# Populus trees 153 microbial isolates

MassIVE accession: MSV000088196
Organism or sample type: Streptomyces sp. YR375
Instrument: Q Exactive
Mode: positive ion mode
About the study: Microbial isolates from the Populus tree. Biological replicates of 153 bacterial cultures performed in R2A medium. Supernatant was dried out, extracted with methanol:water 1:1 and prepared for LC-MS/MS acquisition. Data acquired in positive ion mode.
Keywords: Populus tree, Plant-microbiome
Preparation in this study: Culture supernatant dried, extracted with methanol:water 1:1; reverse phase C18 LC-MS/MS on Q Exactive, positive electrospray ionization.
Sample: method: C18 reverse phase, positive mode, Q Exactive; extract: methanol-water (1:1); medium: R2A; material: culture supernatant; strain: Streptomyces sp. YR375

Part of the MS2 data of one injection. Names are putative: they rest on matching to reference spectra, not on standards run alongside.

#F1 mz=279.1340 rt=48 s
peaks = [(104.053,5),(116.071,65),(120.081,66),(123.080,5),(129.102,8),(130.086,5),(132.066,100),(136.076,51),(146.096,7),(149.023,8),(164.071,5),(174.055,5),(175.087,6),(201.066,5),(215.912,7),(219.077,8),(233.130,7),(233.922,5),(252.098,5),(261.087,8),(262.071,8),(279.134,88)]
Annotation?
The ion is C14H19N2O4+. Likely class: Carboxylic acids and derivatives.
Peak assignments: 116.071 = C5H10NO2+ | 123.080 = C8H11O+ | 130.086 = C6H12NO2+ | 132.066 = C5H10NO3+ | 136.076 = C8H10NO+ | 146.096 = C10H12N+ | 149.023 = C8H5O3+ | 164.071 = C9H10NO2+ | 174.055 = C10H8NO2+ | 175.087 = C10H11N2O+ | 201.066 = C11H9N2O2+ | 219.077 = C11H11N2O3+ | 279.134 = C14H19N2O4+ (precursor)

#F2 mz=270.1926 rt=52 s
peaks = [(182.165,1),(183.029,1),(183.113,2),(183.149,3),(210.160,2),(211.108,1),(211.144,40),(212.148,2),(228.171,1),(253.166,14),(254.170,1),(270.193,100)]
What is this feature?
C12H24N5O2+; most likely C12H23N5O2 as [M+H]+. No structure assigned. Likely class: Carboxylic acids and derivatives.
Possible structures for C12H23N5O2 [M+H]+ (probability): cyclo(L-Leu-Arg), CC(C)CC1NC(=O)C(CCCNC(=N)N)NC1=O: 43% | CCC(C)C1NC(=O)C(CCCNC(=N)N)NC1=O (in silico): 4% | something else: 53%
Peak assignments: 183.149 = C10H19N2O+ | 210.160 = C11H20N3O+ | 211.144 = C11H19N2O2+ | 253.166 = C12H21N4O2+ | 270.193 = C12H24N5O2+ (precursor)

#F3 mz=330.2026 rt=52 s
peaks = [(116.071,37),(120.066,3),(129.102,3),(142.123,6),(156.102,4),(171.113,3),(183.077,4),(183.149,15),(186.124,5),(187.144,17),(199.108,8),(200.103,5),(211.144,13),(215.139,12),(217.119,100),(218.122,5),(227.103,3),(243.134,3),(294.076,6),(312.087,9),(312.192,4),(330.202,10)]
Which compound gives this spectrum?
C15H28N3O5+; most likely C15H27N3O5 as [M+H]+. No structure assigned.
Possible structures for C15H27N3O5 [M+H]+ (probability): Ile-Pro-Thr, CCC(C)C(N)C(=O)N1CCCC1C(=O)NC(C(=O)O)C(C)O: 24% | Leu-Pro-Thr, CC(C)CC(N)C(=O)N1CCCC1C(=O)NC(C(=O)O)C(C)O: 8% | something else: 68%
Peak assignments: 116.071 = C5H10NO2+ | 142.123 = C8H16NO+ | 156.102 = C8H14NO2+ | 183.077 = C8H11N2O3+ | 183.149 = C10H19N2O+ | 186.124 = C8H16N3O2+ | 187.144 = C9H19N2O2+ | 199.108 = C9H15N2O3+ | 200.103 = C8H14N3O3+ | 211.144 = C11H19N2O2+ | 215.139 = C10H19N2O3+ | 217.119 = C9H17N2O4+ | 312.192 = C15H26N3O4+ | 330.202 = C15H28N3O5+ (precursor)

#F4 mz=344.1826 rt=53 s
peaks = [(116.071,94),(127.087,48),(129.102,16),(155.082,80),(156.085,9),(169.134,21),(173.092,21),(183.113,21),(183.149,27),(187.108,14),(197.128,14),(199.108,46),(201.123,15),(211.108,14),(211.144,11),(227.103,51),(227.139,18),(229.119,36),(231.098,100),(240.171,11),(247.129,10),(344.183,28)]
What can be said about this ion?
C15H26N3O6+; most likely C15H25N3O6 as [M+H]+. No structure assigned.
Peak assignments: 116.071 = C5H10NO2+ | 127.087 = C6H11N2O+ | 155.082 = C7H11N2O2+ | 169.134 = C9H17N2O+ | 173.092 = C7H13N2O3+ | 183.113 = C9H15N2O2+ | 183.149 = C10H19N2O+ | 187.108 = C8H15N2O3+ | 197.128 = C10H17N2O2+ | 199.108 = C9H15N2O3+ | 201.123 = C9H17N2O3+ | 211.108 = C10H15N2O3+ | 211.144 = C11H19N2O2+ | 227.103 = C10H15N2O4+ | 227.139 = C11H19N2O3+ | 229.119 = C10H17N2O4+ | 231.098 = C9H15N2O5+ | 240.171 = C12H22N3O2+ | 247.129 = C10H19N2O5+ | 344.183 = C15H26N3O6+ (precursor)

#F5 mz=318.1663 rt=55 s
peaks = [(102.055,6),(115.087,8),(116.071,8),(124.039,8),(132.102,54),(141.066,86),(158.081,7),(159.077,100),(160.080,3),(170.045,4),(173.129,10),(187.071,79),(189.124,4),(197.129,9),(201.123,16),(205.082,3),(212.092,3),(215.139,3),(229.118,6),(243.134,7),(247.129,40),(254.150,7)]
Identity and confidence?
C13H24N3O6+; most likely C13H23N3O6 as [M+H]+. No structure assigned.
Peak assignments: 102.055 = C4H8NO2+ | 115.087 = C5H11N2O+ | 116.071 = C5H10NO2+ | 124.039 = C6H6NO2+ | 132.102 = C6H14NO2+ | 141.066 = C6H9N2O2+ | 158.081 = C7H12NO3+ | 159.077 = C6H11N2O3+ | 173.129 = C8H17N2O2+ | 187.071 = C7H11N2O4+ | 197.129 = C10H17N2O2+ | 201.123 = C9H17N2O3+ | 229.118 = C10H17N2O4+ | 243.134 = C11H19N2O4+ | 247.129 = C10H19N2O5+ | 254.150 = C12H20N3O3+

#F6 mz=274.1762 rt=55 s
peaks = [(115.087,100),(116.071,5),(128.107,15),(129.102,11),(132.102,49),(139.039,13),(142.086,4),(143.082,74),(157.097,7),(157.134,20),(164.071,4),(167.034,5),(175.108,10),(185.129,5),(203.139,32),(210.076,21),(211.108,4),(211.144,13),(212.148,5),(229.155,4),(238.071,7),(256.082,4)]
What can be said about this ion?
C12H24N3O4+; most likely C12H23N3O4 as [M+H]+. No structure assigned.
Possible structures for C12H23N3O4 [M+H]+ (probability): Ala-Ala-Leu, CC(C)CC(NC(=O)C(C)NC(=O)C(C)N)C(=O)O: 19% | Ala-Ala-Ile, CCC(C)C(NC(=O)C(C)NC(=O)C(C)N)C(=O)O: 14% | something else: 67%
Peak assignments: 115.087 = C5H11N2O+ | 116.071 = C5H10NO2+ | 128.107 = C7H14NO+ | 132.102 = C6H14NO2+ | 139.039 = C7H7O3+ | 142.086 = C7H12NO2+ | 143.082 = C6H11N2O2+ | 157.097 = C7H13N2O2+ | 157.134 = C8H17N2O+ | 175.108 = C7H15N2O3+ | 185.129 = C9H17N2O2+ | 203.139 = C9H19N2O3+ | 211.144 = C11H19N2O2+

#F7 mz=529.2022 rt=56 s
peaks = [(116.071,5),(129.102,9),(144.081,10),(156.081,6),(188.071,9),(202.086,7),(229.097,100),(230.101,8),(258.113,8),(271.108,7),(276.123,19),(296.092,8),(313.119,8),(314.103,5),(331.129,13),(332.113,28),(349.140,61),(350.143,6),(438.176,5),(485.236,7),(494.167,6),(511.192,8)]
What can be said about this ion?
C23H33N2O12+; most likely C23H32N2O12 as [M+H]+. No structure assigned.
Peak assignments: 116.071 = C5H10NO2+ | 144.081 = C10H10N+ | 156.081 = C11H10N+ | 188.071 = C11H10NO2+ | 202.086 = C12H12NO2+ | 229.097 = C13H13N2O2+ | 258.113 = C15H16NO3+ | 271.108 = C15H15N2O3+ | 276.123 = C15H18NO4+ | 331.129 = C17H19N2O5+ | 332.113 = C17H18NO6+ | 349.140 = C17H21N2O6+ | 438.176 = C21H28NO9+ | 494.167 = C23H28NO11+ | 511.192 = C23H31N2O11+

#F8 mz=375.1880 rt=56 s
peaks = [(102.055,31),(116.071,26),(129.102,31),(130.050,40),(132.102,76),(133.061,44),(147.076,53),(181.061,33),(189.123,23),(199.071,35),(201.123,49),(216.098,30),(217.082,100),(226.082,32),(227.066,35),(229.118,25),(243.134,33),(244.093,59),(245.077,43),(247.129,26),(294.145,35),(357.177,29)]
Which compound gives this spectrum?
C15H27N4O7+; most likely C15H26N4O7 as [M+H]+. No structure assigned.
Peak assignments: 102.055 = C4H8NO2+ | 116.071 = C5H10NO2+ | 130.050 = C5H8NO3+ | 132.102 = C6H14NO2+ | 133.061 = C4H9N2O3+ | 147.076 = C5H11N2O3+ | 181.061 = C8H9N2O3+ | 189.123 = C8H17N2O3+ | 199.071 = C8H11N2O4+ | 201.123 = C9H17N2O3+ | 216.098 = C8H14N3O4+ | 217.082 = C8H13N2O5+ | 226.082 = C9H12N3O4+ | 227.066 = C9H11N2O5+ | 229.118 = C10H17N2O4+ | 243.134 = C11H19N2O4+ | 244.093 = C9H14N3O5+ | 245.077 = C9H13N2O6+ | 247.129 = C10H19N2O5+ | 294.145 = C14H20N3O4+ | 357.177 = C15H25N4O6+

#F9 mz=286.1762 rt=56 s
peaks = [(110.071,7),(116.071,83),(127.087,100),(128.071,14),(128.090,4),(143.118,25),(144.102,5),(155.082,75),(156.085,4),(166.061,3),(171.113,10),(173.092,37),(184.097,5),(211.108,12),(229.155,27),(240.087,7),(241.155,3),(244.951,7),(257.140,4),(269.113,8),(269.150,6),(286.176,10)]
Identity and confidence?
C13H24N3O4+; most likely C13H23N3O4 as [M+H]+. No structure assigned. Likely class: Polypeptides.
Possible structures for C13H23N3O4 [M+H]+ (probability): Gly-Pro-Ile, CCC(C)C(NC(=O)C1CCCN1C(=O)CN)C(=O)O: 20% | Gly-Pro-Leu, CC(C)CC(NC(=O)C1CCCN1C(=O)CN)C(=O)O: 17% | something else: 63%
Peak assignments: 110.071 = C5H8N3+ | 116.071 = C5H10NO2+ | 127.087 = C6H11N2O+ | 128.071 = C6H10NO2+ | 143.118 = C7H15N2O+ | 144.102 = C7H14NO2+ | 155.082 = C7H11N2O2+ | 171.113 = C8H15N2O2+ | 173.092 = C7H13N2O3+ | 184.097 = C9H14NO3+ | 211.108 = C10H15N2O3+ | 229.155 = C11H21N2O3+ | 269.150 = C13H21N2O4+ | 286.176 = C13H24N3O4+ (precursor)

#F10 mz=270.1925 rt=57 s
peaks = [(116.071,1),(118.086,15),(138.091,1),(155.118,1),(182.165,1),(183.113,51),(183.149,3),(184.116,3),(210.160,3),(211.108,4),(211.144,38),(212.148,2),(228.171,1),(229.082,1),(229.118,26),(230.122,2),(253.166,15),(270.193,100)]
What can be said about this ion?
C12H24N5O2+; most likely C12H23N5O2 as [M+H]+. No structure assigned. Likely class: Carboxylic acids and derivatives.
Possible structures for C12H23N5O2 [M+H]+ (probability): cyclo(L-Leu-Arg), CC(C)CC1NC(=O)C(CCCNC(=N)N)NC1=O: 50% | CCC(C)C1NC(=O)C(CCCNC(=N)N)NC1=O (in silico): 6% | something else: 44%
Peak assignments: 118.086 = C5H12NO2+ | 183.113 = C9H15N2O2+ | 183.149 = C10H19N2O+ | 210.160 = C11H20N3O+ | 211.144 = C11H19N2O2+ | 253.166 = C12H21N4O2+ | 270.193 = C12H24N5O2+ (precursor)

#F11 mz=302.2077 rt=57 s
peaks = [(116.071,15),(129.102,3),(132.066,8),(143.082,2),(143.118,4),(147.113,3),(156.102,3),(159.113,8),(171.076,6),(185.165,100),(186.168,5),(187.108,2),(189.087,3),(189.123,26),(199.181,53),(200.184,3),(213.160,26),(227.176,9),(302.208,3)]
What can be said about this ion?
C14H28N3O4+; most likely C14H27N3O4 as [M+H]+. No structure assigned.
Peak assignments: 116.071 = C5H10NO2+ | 132.066 = C5H10NO3+ | 159.113 = C7H15N2O2+ | 171.076 = C7H11N2O3+ | 185.165 = C10H21N2O+ | 189.123 = C8H17N2O3+ | 199.181 = C11H23N2O+ | 213.160 = C11H21N2O2+ | 227.176 = C12H23N2O2+ | 302.208 = C14H28N3O4+ (precursor)

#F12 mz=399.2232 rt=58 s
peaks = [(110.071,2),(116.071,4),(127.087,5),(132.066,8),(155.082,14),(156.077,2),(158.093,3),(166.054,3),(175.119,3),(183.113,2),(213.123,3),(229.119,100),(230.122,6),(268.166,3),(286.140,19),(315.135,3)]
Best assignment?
C18H31N4O6+; most likely C18H30N4O6 as [M+H]+. No structure assigned. Likely class: Polypeptides.
Peak assignments: 127.087 = C6H11N2O+ | 132.066 = C5H10NO3+ | 155.082 = C7H11N2O2+ | 229.119 = C10H17N2O4+ | 286.140 = C12H20N3O5+

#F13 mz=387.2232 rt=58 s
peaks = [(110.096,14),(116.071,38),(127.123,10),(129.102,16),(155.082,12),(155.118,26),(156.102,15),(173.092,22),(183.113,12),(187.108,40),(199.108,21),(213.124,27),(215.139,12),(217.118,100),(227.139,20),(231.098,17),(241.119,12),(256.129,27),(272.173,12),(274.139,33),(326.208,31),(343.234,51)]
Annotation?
C17H31N4O6+; most likely C17H30N4O6 as [M+H]+. No structure assigned.
Peak assignments: 110.096 = C7H12N+ | 116.071 = C5H10NO2+ | 127.123 = C7H15N2+ | 155.082 = C7H11N2O2+ | 155.118 = C8H15N2O+ | 156.102 = C8H14NO2+ | 173.092 = C7H13N2O3+ | 183.113 = C9H15N2O2+ | 187.108 = C8H15N2O3+ | 199.108 = C9H15N2O3+ | 213.124 = C10H17N2O3+ | 215.139 = C10H19N2O3+ | 217.118 = C9H17N2O4+ | 227.139 = C11H19N2O3+ | 231.098 = C9H15N2O5+ | 241.119 = C11H17N2O4+ | 256.129 = C11H18N3O4+ | 274.139 = C11H20N3O5+ | 326.208 = C16H28N3O4+ | 343.234 = C16H31N4O4+

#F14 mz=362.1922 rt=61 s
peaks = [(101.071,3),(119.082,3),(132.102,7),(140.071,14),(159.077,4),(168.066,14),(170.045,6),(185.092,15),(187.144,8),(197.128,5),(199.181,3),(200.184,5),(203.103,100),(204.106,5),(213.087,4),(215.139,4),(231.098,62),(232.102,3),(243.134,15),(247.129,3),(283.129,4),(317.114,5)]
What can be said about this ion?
C15H28N3O7+; most likely C15H27N3O7 as [M+H]+. No structure assigned.
Peak assignments: 132.102 = C6H14NO2+ | 140.071 = C7H10NO2+ | 168.066 = C8H10NO3+ | 170.045 = C7H8NO4+ | 185.092 = C8H13N2O3+ | 187.144 = C9H19N2O2+ | 197.128 = C10H17N2O2+ | 203.103 = C8H15N2O4+ | 213.087 = C9H13N2O4+ | 231.098 = C9H15N2O5+ | 243.134 = C11H19N2O4+

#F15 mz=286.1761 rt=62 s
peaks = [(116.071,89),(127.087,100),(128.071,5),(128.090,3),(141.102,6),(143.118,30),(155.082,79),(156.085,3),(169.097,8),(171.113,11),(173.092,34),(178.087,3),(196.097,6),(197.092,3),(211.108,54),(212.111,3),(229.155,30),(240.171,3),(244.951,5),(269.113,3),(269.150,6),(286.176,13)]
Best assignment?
C13H24N3O4+; most likely C13H23N3O4 as [M+H]+. No structure assigned. Likely class: Polypeptides.
Possible structures for C13H23N3O4 [M+H]+ (probability): Gly-Pro-Ile, CCC(C)C(NC(=O)C1CCCN1C(=O)CN)C(=O)O: 20% | Gly-Pro-Leu, CC(C)CC(NC(=O)C1CCCN1C(=O)CN)C(=O)O: 17% | something else: 63%
Peak assignments: 116.071 = C5H10NO2+ | 127.087 = C6H11N2O+ | 128.071 = C6H10NO2+ | 141.102 = C7H13N2O+ | 143.118 = C7H15N2O+ | 155.082 = C7H11N2O2+ | 169.097 = C8H13N2O2+ | 171.113 = C8H15N2O2+ | 173.092 = C7H13N2O3+ | 196.097 = C10H14NO3+ | 211.108 = C10H15N2O3+ | 229.155 = C11H21N2O3+ | 269.150 = C13H21N2O4+ | 286.176 = C13H24N3O4+ (precursor)

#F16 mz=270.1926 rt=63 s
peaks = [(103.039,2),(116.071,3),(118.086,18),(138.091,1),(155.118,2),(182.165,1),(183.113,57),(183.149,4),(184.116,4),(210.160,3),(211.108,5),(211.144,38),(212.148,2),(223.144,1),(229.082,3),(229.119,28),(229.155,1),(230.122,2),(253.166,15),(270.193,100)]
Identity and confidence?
C12H24N5O2+; most likely C12H23N5O2 as [M+H]+. No structure assigned. Likely class: Carboxylic acids and derivatives.
Possible structures for C12H23N5O2 [M+H]+ (probability): cyclo(L-Leu-Arg), CC(C)CC1NC(=O)C(CCCNC(=N)N)NC1=O: 50% | CCC(C)C1NC(=O)C(CCCNC(=N)N)NC1=O (in silico): 6% | something else: 44%
Peak assignments: 116.071 = C5H10NO2+ | 118.086 = C5H12NO2+ | 183.113 = C9H15N2O2+ | 183.149 = C10H19N2O+ | 210.160 = C11H20N3O+ | 211.144 = C11H19N2O2+ | 253.166 = C12H21N4O2+ | 270.193 = C12H24N5O2+ (precursor)

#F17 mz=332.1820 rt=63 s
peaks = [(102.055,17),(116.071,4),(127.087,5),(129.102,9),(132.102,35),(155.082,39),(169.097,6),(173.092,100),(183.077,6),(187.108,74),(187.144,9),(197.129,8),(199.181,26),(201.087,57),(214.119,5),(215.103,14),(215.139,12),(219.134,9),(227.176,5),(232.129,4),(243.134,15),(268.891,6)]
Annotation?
C14H26N3O6+; most likely C14H25N3O6 as [M+H]+. No structure assigned.
Peak assignments: 102.055 = C4H8NO2+ | 116.071 = C5H10NO2+ | 127.087 = C6H11N2O+ | 132.102 = C6H14NO2+ | 155.082 = C7H11N2O2+ | 169.097 = C8H13N2O2+ | 173.092 = C7H13N2O3+ | 183.077 = C8H11N2O3+ | 187.108 = C8H15N2O3+ | 187.144 = C9H19N2O2+ | 197.129 = C10H17N2O2+ | 199.181 = C11H23N2O+ | 201.087 = C8H13N2O4+ | 214.119 = C9H16N3O3+ | 215.103 = C9H15N2O4+ | 215.139 = C10H19N2O3+ | 219.134 = C9H19N2O4+ | 227.176 = C12H23N2O2+ | 232.129 = C9H18N3O4+ | 243.134 = C11H19N2O4+

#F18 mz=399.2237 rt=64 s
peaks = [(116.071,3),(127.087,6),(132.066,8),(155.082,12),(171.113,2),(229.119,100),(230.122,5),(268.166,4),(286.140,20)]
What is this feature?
C18H31N4O6+; most likely C18H30N4O6 as [M+H]+. No structure assigned. Likely class: Polypeptides.
Peak assignments: 127.087 = C6H11N2O+ | 132.066 = C5H10NO3+ | 155.082 = C7H11N2O2+ | 229.119 = C10H17N2O4+ | 286.140 = C12H20N3O5+

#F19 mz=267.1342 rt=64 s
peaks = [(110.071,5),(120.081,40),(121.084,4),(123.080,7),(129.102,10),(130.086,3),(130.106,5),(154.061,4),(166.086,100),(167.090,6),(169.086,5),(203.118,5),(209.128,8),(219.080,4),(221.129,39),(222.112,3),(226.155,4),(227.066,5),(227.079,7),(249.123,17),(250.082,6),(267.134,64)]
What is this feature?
The ion is C13H19N2O4+. Likely class: Carboxylic acids and derivatives.
Peak assignments: 123.080 = C8H11O+ | 166.086 = C9H12NO2+ | 169.086 = C9H13O3+ | 203.118 = C12H15N2O+ | 209.128 = C11H17N2O2+ | 221.129 = C12H17N2O2+ | 249.123 = C13H17N2O3+ | 267.134 = C13H19N2O4+ (precursor)

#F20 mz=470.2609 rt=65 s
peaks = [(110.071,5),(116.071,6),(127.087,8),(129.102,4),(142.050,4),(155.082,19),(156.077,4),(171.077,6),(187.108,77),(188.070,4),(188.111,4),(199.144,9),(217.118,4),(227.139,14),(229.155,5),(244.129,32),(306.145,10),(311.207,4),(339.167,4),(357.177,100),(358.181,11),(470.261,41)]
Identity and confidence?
C21H36N5O7+; most likely C21H35N5O7 as [M+H]+. No structure assigned.
Peak assignments: 110.071 = C5H8N3+ | 116.071 = C5H10NO2+ | 127.087 = C6H11N2O+ | 155.082 = C7H11N2O2+ | 156.077 = C6H10N3O2+ | 171.077 = C7H11N2O3+ | 187.108 = C8H15N2O3+ | 199.144 = C10H19N2O2+ | 217.118 = C9H17N2O4+ | 227.139 = C11H19N2O3+ | 229.155 = C11H21N2O3+ | 244.129 = C10H18N3O4+ | 306.145 = C15H20N3O4+ | 339.167 = C15H23N4O5+ | 357.177 = C15H25N4O6+ | 470.261 = C21H36N5O7+ (precursor)

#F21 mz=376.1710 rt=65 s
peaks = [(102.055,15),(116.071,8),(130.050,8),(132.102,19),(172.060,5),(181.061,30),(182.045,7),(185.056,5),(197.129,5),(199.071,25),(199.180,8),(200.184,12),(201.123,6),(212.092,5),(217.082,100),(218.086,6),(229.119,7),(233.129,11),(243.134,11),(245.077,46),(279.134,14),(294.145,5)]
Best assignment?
C15H26N3O8+; most likely C15H25N3O8 as [M+H]+. No structure assigned.
Peak assignments: 102.055 = C4H8NO2+ | 116.071 = C5H10NO2+ | 130.050 = C5H8NO3+ | 132.102 = C6H14NO2+ | 172.060 = C7H10NO4+ | 181.061 = C8H9N2O3+ | 182.045 = C8H8NO4+ | 185.056 = C7H9N2O4+ | 197.129 = C10H17N2O2+ | 199.071 = C8H11N2O4+ | 199.180 = C11H23N2O+ | 201.123 = C9H17N2O3+ | 212.092 = C10H14NO4+ | 217.082 = C8H13N2O5+ | 229.119 = C10H17N2O4+ | 233.129 = C13H17N2O2+ | 243.134 = C11H19N2O4+ | 245.077 = C9H13N2O6+ | 279.134 = C14H19N2O4+ | 294.145 = C14H20N3O4+

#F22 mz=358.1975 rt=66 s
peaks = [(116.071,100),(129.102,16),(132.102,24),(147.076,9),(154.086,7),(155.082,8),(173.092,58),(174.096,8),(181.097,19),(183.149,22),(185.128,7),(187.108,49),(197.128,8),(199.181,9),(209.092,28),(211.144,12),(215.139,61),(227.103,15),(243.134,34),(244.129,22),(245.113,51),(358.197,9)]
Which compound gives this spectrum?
C16H28N3O6+; most likely C16H27N3O6 as [M+H]+. No structure assigned.
Peak assignments: 116.071 = C5H10NO2+ | 132.102 = C6H14NO2+ | 147.076 = C5H11N2O3+ | 154.086 = C8H12NO2+ | 155.082 = C7H11N2O2+ | 173.092 = C7H13N2O3+ | 181.097 = C9H13N2O2+ | 183.149 = C10H19N2O+ | 185.128 = C9H17N2O2+ | 187.108 = C8H15N2O3+ | 197.128 = C10H17N2O2+ | 199.181 = C11H23N2O+ | 209.092 = C10H13N2O3+ | 211.144 = C11H19N2O2+ | 215.139 = C10H19N2O3+ | 227.103 = C10H15N2O4+ | 243.134 = C11H19N2O4+ | 244.129 = C10H18N3O4+ | 245.113 = C10H17N2O5+ | 358.197 = C16H28N3O6+ (precursor)

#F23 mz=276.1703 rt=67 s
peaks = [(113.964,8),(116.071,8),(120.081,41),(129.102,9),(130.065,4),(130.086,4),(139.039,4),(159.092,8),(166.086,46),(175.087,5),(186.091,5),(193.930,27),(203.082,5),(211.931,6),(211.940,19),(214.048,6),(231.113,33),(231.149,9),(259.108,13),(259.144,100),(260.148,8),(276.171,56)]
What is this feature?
Tentative composition C15H22N3O2+.
Possible structures for C15H21N3O2 [M+H]+ (probability): 3-(4-aminobutyl)-6-benzylpiperazine-2,5-dione, NCCCCC1NC(=O)C(Cc2ccccc2)NC1=O: 28% | something else: 72%
Peak assignments: 116.071 = C5H10NO2+ | 130.065 = C9H8N+ | 130.086 = C6H12NO2+ | 159.092 = C10H11N2+ | 166.086 = C9H12NO2+ | 175.087 = C10H11N2O+ | 186.091 = C12H12NO+ | 203.082 = C11H11N2O2+ | 231.113 = C13H15N2O2+ | 231.149 = C14H19N2O+ | 259.144 = C15H19N2O2+ | 276.171 = C15H22N3O2+ (precursor)

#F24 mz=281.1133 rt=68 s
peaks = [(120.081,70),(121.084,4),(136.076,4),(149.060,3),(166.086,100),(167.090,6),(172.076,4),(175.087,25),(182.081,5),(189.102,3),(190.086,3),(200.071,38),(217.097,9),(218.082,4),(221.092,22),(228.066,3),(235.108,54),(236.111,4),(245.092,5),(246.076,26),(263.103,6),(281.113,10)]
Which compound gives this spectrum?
Level 2: Asp-Phe | C13H16N2O5 | [M+H]+ | NC(CC(=O)O)C(=O)NC(Cc1ccccc1)C(=O)O. Class: Organic acids and derivatives > Carboxylic acids and derivatives.
Peak assignments: 149.060 = C9H9O2+ (*C(Cc1ccccc1)C(=O)O) | 166.086 = C9H12NO2+ (*NC(Cc1ccccc1)C(=O)O) | 172.076 = C11H10NO+ | 175.087 = C10H11N2O+ | 189.102 = C11H13N2O+ | 190.086 = C11H12NO2+ | 200.071 = C12H10NO2+ | 217.097 = C12H13N2O2+ | 218.082 = C12H12NO3+ | 221.092 = C11H13N2O3+ (*C(N)C(=O)NC(Cc1ccccc1)C(=O)O) | 228.066 = C13H10NO3+ | 235.108 = C12H15N2O3+ | 245.092 = C13H13N2O3+ | 246.076 = C13H12NO4+ | 263.103 = C13H15N2O4+ | 281.113 = C13H17N2O5+ (precursor)

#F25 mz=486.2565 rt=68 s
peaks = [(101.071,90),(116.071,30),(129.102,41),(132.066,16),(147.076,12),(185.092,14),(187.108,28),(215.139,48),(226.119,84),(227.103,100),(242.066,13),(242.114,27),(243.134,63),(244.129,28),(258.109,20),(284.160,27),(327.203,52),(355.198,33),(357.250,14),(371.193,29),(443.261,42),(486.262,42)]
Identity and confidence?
C21H36N5O8+; most likely C21H35N5O8 as [M+H]+. No structure assigned.
Peak assignments: 101.071 = C4H9N2O+ | 116.071 = C5H10NO2+ | 132.066 = C5H10NO3+ | 147.076 = C5H11N2O3+ | 185.092 = C8H13N2O3+ | 187.108 = C8H15N2O3+ | 215.139 = C10H19N2O3+ | 226.119 = C10H16N3O3+ | 227.103 = C10H15N2O4+ | 242.066 = C10H12NO6+ | 242.114 = C10H16N3O4+ | 243.134 = C11H19N2O4+ | 244.129 = C10H18N3O4+ | 258.109 = C10H16N3O5+ | 284.160 = C13H22N3O4+ | 355.198 = C16H27N4O5+ | 357.250 = C17H33N4O4+ | 371.193 = C16H27N4O6+
